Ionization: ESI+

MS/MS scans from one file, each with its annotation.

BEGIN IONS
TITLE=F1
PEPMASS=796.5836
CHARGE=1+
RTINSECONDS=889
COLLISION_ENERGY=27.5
184.0732 999
86.0963 155 C5H12N+
124.9996 65 C2H6O4P+
60.0810 39
END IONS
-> Ion formula C45H83NO8P+; adduct and structure open. Confidence 0.94.

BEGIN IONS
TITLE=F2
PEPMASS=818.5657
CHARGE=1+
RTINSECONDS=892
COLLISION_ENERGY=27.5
184.0731 999
86.0963 163 C5H12N+
124.9997 66
60.0809 32
END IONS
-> Ion formula C45H82NNaO8P+; adduct and structure open. This ion alone may not settle the call. Confidence 0.93.

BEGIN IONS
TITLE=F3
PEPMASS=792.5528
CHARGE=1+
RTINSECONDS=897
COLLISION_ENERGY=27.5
91.0541 999 C7H7+
184.0732 870
95.0854 815 C7H11+
81.0698 755 C6H9+
651.5334 754 C43H71O4+
67.0543 733 C5H7+
57.0701 719 C4H9+
79.0541 644 C6H7+
71.0856 637 C5H11+
93.0698 577 C7H9+
131.0854 447 C10H11+
117.0697 434 C9H9+
105.0698 404 C8H9+
85.1011 364 C6H13+
109.1010 353 C8H13+
119.0854 352 C9H11+
145.1010 313 C11H13+
69.0698 279 C5H9+
END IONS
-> Ion formula C45H79NO8P+; adduct and structure open. Confidence 0.99.

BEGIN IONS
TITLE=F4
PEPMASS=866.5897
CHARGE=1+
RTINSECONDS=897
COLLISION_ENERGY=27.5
184.0732 999
95.0854 339 C7H11+
651.5356 333 C43H71O4+
91.0541 226 C7H7+
81.0699 189 C6H9+
105.0698 170 C8H9+
131.0854 169 C10H11+
86.0963 165 C5H12N+
67.0543 164 C5H7+
79.0541 159 C6H7+
93.0697 154 C7H9+
117.0699 134 C9H9+
71.0855 130 C5H11+
END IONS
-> Ion formula C48H85NO10P+; adduct and structure open. Confidence 0.94.

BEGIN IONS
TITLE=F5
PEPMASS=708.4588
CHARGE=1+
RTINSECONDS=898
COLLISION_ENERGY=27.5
184.0733 999
270.1848 422 C18H24NO+
442.1989 235 C21H33NO7P+
91.0541 203 C7H7+
120.9660 199
341.3050 161 C21H41O3+
81.0698 151 C6H9+
131.0853 144 C10H11+
117.0697 144 C9H9+
86.0963 143 C5H12N+
567.3990 139
368.1618 139 C18H27NO5P+
105.0699 127 C8H9+
79.0542 125 C6H7+
95.0855 117 C7H11+
67.0543 115 C5H7+
119.0853 110 C9H11+
129.0697 108 C10H9+
END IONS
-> Precursor ion composition C39H67NO8P+; no structure assigned.

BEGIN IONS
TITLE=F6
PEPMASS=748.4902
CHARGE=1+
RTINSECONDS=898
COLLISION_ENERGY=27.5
184.0732 999
310.2163 236 C21H28NO+
185.0768 179
86.0963 163 C5H12N+
91.0542 151 C7H7+
120.9660 135
341.3046 132 C21H41O3+
482.2295 132 C24H37NO7P+
79.0542 109 C6H7+
93.0698 104 C7H9+
81.0698 104 C6H9+
131.0856 100 C10H11+
57.0701 94 C4H9+
105.0698 93 C8H9+
129.0699 83 C10H9+
408.1926 82 C21H31NO5P+
95.0853 81 C7H11+
186.0779 81
END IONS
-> Fragments are those of a phosphatidylcholine. Mass fits PC 34:7, C42H70NO8P, as [M+H]+.

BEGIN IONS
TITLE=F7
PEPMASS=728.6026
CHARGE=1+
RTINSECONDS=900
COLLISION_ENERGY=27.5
264.2682 999 C18H34N+
184.0732 967
86.0963 140
265.2716 86
282.2788 82 C18H36NO+
124.9997 61
252.2685 55 C17H34N+
548.5408 40 C36H70NO2+
185.0765 37
END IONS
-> hexosylceramide; HexCer 18:1;O2/18:0; C42H81NO8; [M+H]+.

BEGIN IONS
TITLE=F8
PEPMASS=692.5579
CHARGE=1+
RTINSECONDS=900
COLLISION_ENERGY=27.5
184.0732 999
86.0963 113 C5H12N+
124.9996 46 C2H6O4P+
185.0768 41
END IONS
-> Level 3: PC O-30:0 | C38H78NO7P | [M+H]+.

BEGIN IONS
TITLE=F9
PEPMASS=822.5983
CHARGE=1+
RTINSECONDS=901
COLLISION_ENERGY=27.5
184.0731 999
86.0962 156 C5H12N+
124.9997 65 C2H6O4P+
60.0809 31
END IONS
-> Ion formula C47H85NO8P+; adduct and structure open. Likely class: Glycerophospholipids. Confidence 0.99.

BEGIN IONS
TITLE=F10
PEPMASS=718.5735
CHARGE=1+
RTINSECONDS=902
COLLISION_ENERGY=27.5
184.0732 999
577.5181 195 C37H69O4+
86.0963 118 C5H12N+
95.0854 75 C7H11+
81.0698 63 C6H9+
185.0767 59
57.0701 52 C4H9+
67.0543 50 C5H7+
124.9997 49 C2H6O4P+
83.0854 46 C6H11+
109.1010 44 C8H13+
69.0699 44 C5H9+
578.5217 42
71.0855 40 C5H11+
END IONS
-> Level 3: PC O-32:1 | C40H80NO7P | [M+H]+.

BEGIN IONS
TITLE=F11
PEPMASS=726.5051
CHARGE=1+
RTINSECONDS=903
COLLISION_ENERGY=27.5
184.0732 999
86.0963 159 C5H12N+
91.0541 157 C7H7+
117.0697 124 C9H9+
79.0541 111 C6H7+
341.3049 104 C21H41O3+
81.0698 103 C6H9+
57.0701 102 C4H9+
95.0855 98 C7H11+
585.4492 91
67.0543 86 C5H7+
93.0698 82 C7H9+
71.0855 81 C5H11+
105.0698 77 C8H9+
131.0854 70 C10H11+
119.0854 63 C9H11+
85.1010 62 C6H13+
270.1846 60 C18H24NO+
END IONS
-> phosphatidylcholine; PC 32:4; C40H72NO8P; [M+H]+.

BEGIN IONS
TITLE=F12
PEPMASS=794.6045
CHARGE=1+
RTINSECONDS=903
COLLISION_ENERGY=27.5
184.0732 999
86.0963 141 C5H12N+
124.9996 62 C2H6O4P+
60.0809 32
END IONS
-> ether phosphatidylcholine; PC O-38:5; C46H84NO7P; [M+H]+.

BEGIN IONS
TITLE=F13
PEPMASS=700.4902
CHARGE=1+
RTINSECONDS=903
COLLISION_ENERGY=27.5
184.0732 999
86.0963 145 C5H12N+
124.9997 55 C2H6O4P+
60.0810 31
185.0767 31
END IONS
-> [M+H]+ of PC 30:3, C38H70NO8P (rule-based lipid annotation).

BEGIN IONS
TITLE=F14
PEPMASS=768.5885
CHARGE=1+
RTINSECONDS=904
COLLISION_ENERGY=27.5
184.0732 999
341.3044 368 C21H41O3+
86.0963 151 C5H12N+
627.5332 119 C41H71O4+
95.0854 103 C7H11+
91.0540 93 C7H7+
57.0701 91 C4H9+
81.0698 85 C6H9+
67.0543 80 C5H7+
71.0855 73 C5H11+
119.0854 62 C9H11+
124.9997 62 C2H6O4P+
105.0697 61 C8H9+
85.1011 52 C6H13+
93.0697 49 C7H9+
79.0542 48 C6H7+
109.1010 39
69.0700 38
END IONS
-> Level 3: PC O-36:4 | C44H82NO7P | [M+H]+.

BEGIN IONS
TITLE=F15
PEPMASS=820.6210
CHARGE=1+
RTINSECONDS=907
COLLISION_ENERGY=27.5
184.0731 999
86.0963 142 C5H12N+
170.0575 69 C4H13NO4P+
72.0808 60 C4H10N+
124.9996 56 C2H6O4P+
END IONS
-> Lipid: PC O-40:6 (C48H86NO7P, [M+H]+).

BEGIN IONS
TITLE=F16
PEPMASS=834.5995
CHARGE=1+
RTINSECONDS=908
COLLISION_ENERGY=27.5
184.0732 999
86.0963 178 C5H12N+
124.9997 69 C2H6O4P+
60.0810 38
END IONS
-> PC 40:6, C48H84NO8P, [M+H]+; phosphatidylcholine by its class-specific fragments.

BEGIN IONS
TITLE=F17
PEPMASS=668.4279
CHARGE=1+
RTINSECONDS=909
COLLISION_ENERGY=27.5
402.1668 999 C18H29NO7P+
230.1537 937 C15H20NO+
184.0732 773
145.1008 559 C11H13+
341.3046 508 C21H41O3+
328.1301 494 C15H23NO5P+
91.0541 483 C7H7+
384.1568 475 C18H27NO6P+
132.1382 446 C7H18NO+
527.3693 395 C26H56O8P+
120.9660 389
117.0696 387 C9H9+
346.1410 318 C15H25NO6P+
81.0698 290 C6H9+
187.1111 289 C13H15O+
68.9069 285
668.4233 240 C36H63NO8P+ (precursor)
248.1642 229 C15H22NO2+
END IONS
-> Fragments are those of a phosphatidylcholine. Mass fits PC 28:5, C36H62NO8P, as [M+H]+.

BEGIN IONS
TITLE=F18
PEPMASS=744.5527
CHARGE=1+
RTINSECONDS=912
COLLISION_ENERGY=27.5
184.0731 999
86.0963 130 C5H12N+
124.9997 55 C2H6O4P+
END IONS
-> Ion formula C41H79NO8P+; adduct and structure open. Confidence 0.99.

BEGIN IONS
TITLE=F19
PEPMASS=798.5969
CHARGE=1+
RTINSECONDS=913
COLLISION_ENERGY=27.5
184.0732 999
86.0963 160 C5H12N+
185.0768 93
124.9997 72 C2H6O4P+
186.0779 41
END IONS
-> Ion formula C45H85NO8P+; adduct and structure open. Confidence 1.00.

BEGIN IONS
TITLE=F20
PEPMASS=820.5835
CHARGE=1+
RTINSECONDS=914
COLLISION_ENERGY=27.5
184.0732 999
170.0575 301 C4H13NO4P+
72.0807 283 C4H10N+
86.0963 139 C5H12N+
91.0541 88 C7H7+
95.0853 65 C7H11+
81.0697 64 C6H9+
67.0543 61 C5H7+
124.9995 51 C2H6O4P+
651.5359 46
57.0701 44 C4H9+
93.0698 42 C7H9+
79.0542 41 C6H7+
71.0854 39
105.0700 35
185.0769 34
85.1011 32
131.0854 32
END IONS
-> Ion formula C47H83NO8P+; adduct and structure open. Likely class: Glycerophospholipids. Confidence 0.97.

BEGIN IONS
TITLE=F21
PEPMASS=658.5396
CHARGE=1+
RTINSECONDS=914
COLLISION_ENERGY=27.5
313.2731 999 C19H37O3+
57.0701 186 C4H9+
81.0698 159 C6H9+
95.0854 158 C7H11+
109.1010 128 C8H13+
71.0855 127 C5H11+
67.0543 121 C5H7+
85.1010 111 C6H13+
314.2765 102
131.0855 93 C10H11+
91.0541 86 C7H7+
385.2725 86 C25H37O3+
79.0542 77 C6H7+
83.0854 77 C6H11+
184.0732 75
119.0855 68 C9H11+
93.0698 66 C7H9+
293.2257 63 C22H29+
END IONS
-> Likely formula C41H68O5 ([M+NH4]+, ion C41H72NO5+). Confidence 0.98.

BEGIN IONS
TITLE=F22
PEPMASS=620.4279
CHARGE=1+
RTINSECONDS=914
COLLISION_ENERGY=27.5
184.0731 999
86.0963 118 C5H12N+
124.9996 43 C2H6O4P+
END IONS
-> Lipid: PC 24:1 (C32H62NO8P, [M+H]+).

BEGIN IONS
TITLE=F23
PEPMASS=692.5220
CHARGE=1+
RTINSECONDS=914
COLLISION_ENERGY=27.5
184.0732 999
86.0963 114 C5H12N+
124.9996 44 C2H6O4P+
185.0768 32
END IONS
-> Level 3: PC 29:0 | C37H74NO8P | [M+H]+.

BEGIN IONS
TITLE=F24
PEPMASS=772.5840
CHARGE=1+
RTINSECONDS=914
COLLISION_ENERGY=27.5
184.0732 999
86.0963 146 C5H12N+
124.9997 57 C2H6O4P+
60.0810 35
END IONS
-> Ion formula C43H83NO8P+; adduct and structure open. Confidence 0.99.

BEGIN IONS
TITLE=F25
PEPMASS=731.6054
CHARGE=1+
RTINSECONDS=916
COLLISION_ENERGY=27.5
184.0732 999
86.0963 124 C5H12N+
124.9997 49 C2H6O4P+
185.0768 32
END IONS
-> Lipid: SM 36:1;O2 (C41H83N2O6P, [M+H]+).

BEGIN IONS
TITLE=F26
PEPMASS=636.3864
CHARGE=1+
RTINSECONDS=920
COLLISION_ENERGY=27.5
184.0732 999
495.4050 170 C30H55O5+
86.0963 119 C5H12N+
109.1010 68 C8H13+
341.3046 55 C21H41O3+
67.0543 49 C5H7+
124.9996 44 C2H6O4P+
383.3146 40 C23H43O4+
81.0698 36
END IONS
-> Ion formula C31H59NO10P+; adduct and structure open. Confidence 0.98.

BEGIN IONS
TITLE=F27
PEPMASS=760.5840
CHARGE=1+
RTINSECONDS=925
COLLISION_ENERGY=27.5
184.0732 999
86.0963 132 C5H12N+
124.9997 58 C2H6O4P+
60.0810 30
END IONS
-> PC 34:1, C42H82NO8P, [M+H]+; phosphatidylcholine by its class-specific fragments.

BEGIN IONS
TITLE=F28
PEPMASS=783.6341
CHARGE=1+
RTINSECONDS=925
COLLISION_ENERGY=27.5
184.0732 999
86.0963 217 C5H12N+
146.9816 205
124.9997 58 C2H6O4P+
185.0767 45
60.0810 33
END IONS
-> Likely formula C45H87N2O6P ([M+H]+, ion C45H88N2O6P+). Confidence 0.96.

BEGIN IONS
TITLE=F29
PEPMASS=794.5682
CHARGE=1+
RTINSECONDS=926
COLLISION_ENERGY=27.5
184.0732 999
86.0963 151 C5H12N+
95.0854 124 C7H11+
91.0541 112 C7H7+
67.0543 111 C5H7+
81.0698 108 C6H9+
653.5482 103
57.0701 86 C4H9+
71.0855 77 C5H11+
79.0541 77 C6H7+
93.0698 70 C7H9+
131.0854 67 C10H11+
105.0699 64 C8H9+
124.9997 60 C2H6O4P+
85.1011 56 C6H13+
117.0698 50 C9H9+
83.0853 48 C6H11+
145.1011 46 C11H13+
END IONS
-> Ion formula C45H81NO8P+; adduct and structure open. Confidence 0.95.
